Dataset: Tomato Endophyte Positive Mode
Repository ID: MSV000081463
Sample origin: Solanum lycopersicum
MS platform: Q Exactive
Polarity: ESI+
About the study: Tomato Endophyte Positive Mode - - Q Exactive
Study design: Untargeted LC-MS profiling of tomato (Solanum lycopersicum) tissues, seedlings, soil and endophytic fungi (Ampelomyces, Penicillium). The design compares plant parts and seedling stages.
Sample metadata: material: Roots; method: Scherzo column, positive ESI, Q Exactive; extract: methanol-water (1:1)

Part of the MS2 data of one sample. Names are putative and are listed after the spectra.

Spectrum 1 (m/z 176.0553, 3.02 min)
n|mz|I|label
1|116.0342|1000|C4H6NO3+ loss of C2H4O2
2|105.0335|903|
3|158.0449|674|C6H8NO4+ loss of H2O
4|140.0342|345|C6H6NO3+ loss of 2 H2O
5|72.0447|248|C3H6NO+
6|104.0341|236|C3H6NO3+ loss of C3H4O2
7|98.0237|172|C4H4NO2+ loss of C2H6O3
8|86.0237|135|C3H4NO2+ loss of C3H6O3
9|171.0261|125|
10|84.0445|97|C4H6NO+ loss of C2H4O4
11|125.0026|93|
12|130.0653|91|
13|134.0602|87|
14|158.0811|62|
15|140.0705|60|
16|73.0287|60|C3H5O2+
17|97.0284|58|C5H5O2+ loss of CH5NO3
18|130.0503|56|C5H8NO3+ loss of CH2O2
19|148.0758|55|
Spectrum 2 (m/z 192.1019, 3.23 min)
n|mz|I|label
1|121.0284|1000|C7H5O2+ loss of C4H9N
2|192.1018|443|precursor
3|143.0101|129|
4|100.1122|56|
5|129.0126|52|
6|120.0073|52|
7|85.0286|46|C4H5O2+
Spectrum 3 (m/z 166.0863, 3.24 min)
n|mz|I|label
1|120.0808|1000|C8H10N+ loss of CH2O2
2|166.0862|130|precursor
3|110.0600|91|C6H8NO+ loss of C3H4O
4|95.0491|88|C6H7O+ loss of C3H5NO
5|103.0542|66|C8H7+ loss of CH5NO2
6|128.0453|59|
7|151.0264|52|
8|138.0550|47|C7H8NO2+ loss of C2H4
9|108.0443|46|C6H6NO+ loss of C3H6O
10|122.0599|44|C7H8NO+ loss of C2H4O
11|134.0602|43|C8H8NO+ loss of CH4O
12|123.0441|40|C7H7O2+ loss of C2H5N
Spectrum 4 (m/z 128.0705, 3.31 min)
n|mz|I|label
1|128.0705|1000|precursor
2|82.0652|832|C5H8N+ loss of CH2O2
3|105.0033|295|
4|100.0243|225|
5|110.0601|184|C6H8NO+ loss of H2O
6|100.0757|176|C5H10NO+ loss of CO
7|118.0348|92|
8|110.0317|85|
9|123.0137|75|
10|80.0497|61|C5H6N+ loss of CH4O2
11|123.9656|57|
12|82.0369|46|
13|86.9927|44|
14|86.0601|37|C4H8NO+ loss of C2H2O
15|110.0965|35|
Spectrum 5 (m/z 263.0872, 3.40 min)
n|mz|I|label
1|136.0393|1000|C7H6NO2+
2|84.0445|669|C4H6NO+
3|130.0499|428|C5H8NO3+
4|182.0448|410|C8H8NO4+ loss of CH7NO3
5|134.0448|384|C4H8NO4+
6|228.0505|302|C9H10NO6+ loss of H2O + NH3
7|116.0342|279|C4H6NO3+
8|164.0342|275|C8H6NO3+ loss of CH9NO4
9|154.0499|234|C7H8NO3+
10|210.0396|197|C9H8NO5+ loss of 2 H2O + NH3
11|98.0237|128|C4H4NO2+
12|200.0553|123|C8H10NO5+ loss of CH5NO2
13|227.0667|67|C9H11N2O5+ loss of 2 H2O
14|263.0876|51|precursor
15|245.0759|48|C9H13N2O6+ loss of H2O
Spectrum 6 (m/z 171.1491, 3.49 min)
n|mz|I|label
1|83.0493|1000|C5H7O+ loss of C4H12N2
2|154.1227|841|C9H16NO+ loss of NH3
3|72.0811|261|C4H10N+ loss of C5H9NO
4|171.1491|247|precursor
5|72.0447|96|C3H6NO+ loss of C6H13N
6|89.0710|89|C3H9N2O+ loss of C6H10
7|139.0391|75|
8|112.0757|63|C6H10NO+ loss of C3H9N
9|111.0440|59|
10|148.9772|48|
Spectrum 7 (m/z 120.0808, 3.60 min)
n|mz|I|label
1|120.0808|1000|precursor
2|103.0542|368|C8H7+ loss of NH3
3|93.0699|102|C7H9+ loss of HCN
4|91.0542|33|C7H7+ loss of CH3N
5|95.0491|22|
Spectrum 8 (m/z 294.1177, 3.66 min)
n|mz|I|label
1|138.0550|1000|C7H8NO2+
2|126.0551|369|C6H8NO2+
3|144.0656|219|C6H10NO3+
4|84.0445|180|C4H6NO+
5|168.0653|149|C8H10NO3+
6|186.0758|118|C8H12NO4+
7|96.0446|81|C5H6NO+
8|276.1066|71|C11H18NO7+ loss of H2O
9|98.0602|60|C5H8NO+
10|140.1073|50|
11|109.0284|46|C6H5O2+

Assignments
1 (176.0553): C6H10NO5+; most likely C6H9NO5 as [M+H]+. No structure assigned.
Chance of each structure for C6H9NO5 [M+H]+: 3-(2-carboxyethylamino)-3-oxopropanoic acid, O=C(O)CCNC(=O)CC(=O)O (in silico): 14% | 2-(2,2-dihydroxyethylimino)-3-oxobutanoic acid, CC(=O)C(=NCC(O)O)C(=O)O: 4% | something else: 82%
2 (192.1019): The ion is C11H14NO2+.
3 (166.0863): The ion is C9H12NO2+.
4 (128.0705): The ion is C6H10NO2+.
5 (263.0872): C9H15N2O7+; most likely C9H14N2O7 as [M+H]+. No structure assigned. Likely class: Carboxylic acids and derivatives.
Chance of each structure for C9H14N2O7 [M+H]+: NC(=O)CCC(NC(=O)C(O)CC(=O)O)C(=O)O (in silico): 16% | NC(CCC(=O)O)C(=O)NC(CC(=O)O)C(=O)O: 7% | something else: 77%
6 (171.1491): C9H19N2O+; most likely C9H18N2O as [M+H]+. No structure assigned.
Chance of each structure for C9H18N2O [M+H]+: N-(4-aminobutyl)-3-methylbut-2-enamide, CC(C)=CC(=O)NCCCCN: 36% | N-(4-aminobutyl)-2-methylbut-2-enamide, CC=C(C)C(=O)NCCCCN: 12% | something else: 52%
7 (120.0808): The ion is C8H10N+.
8 (294.1177): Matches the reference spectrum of N-Acetylmuramic Acid. Formula C11H19NO8, ion [M+H]+, structure CC(=O)NC1C(O)OC(CO)C(O)C1OC(C)C(=O)O. Belongs to Organic oxygen compounds / Organooxygen compounds.
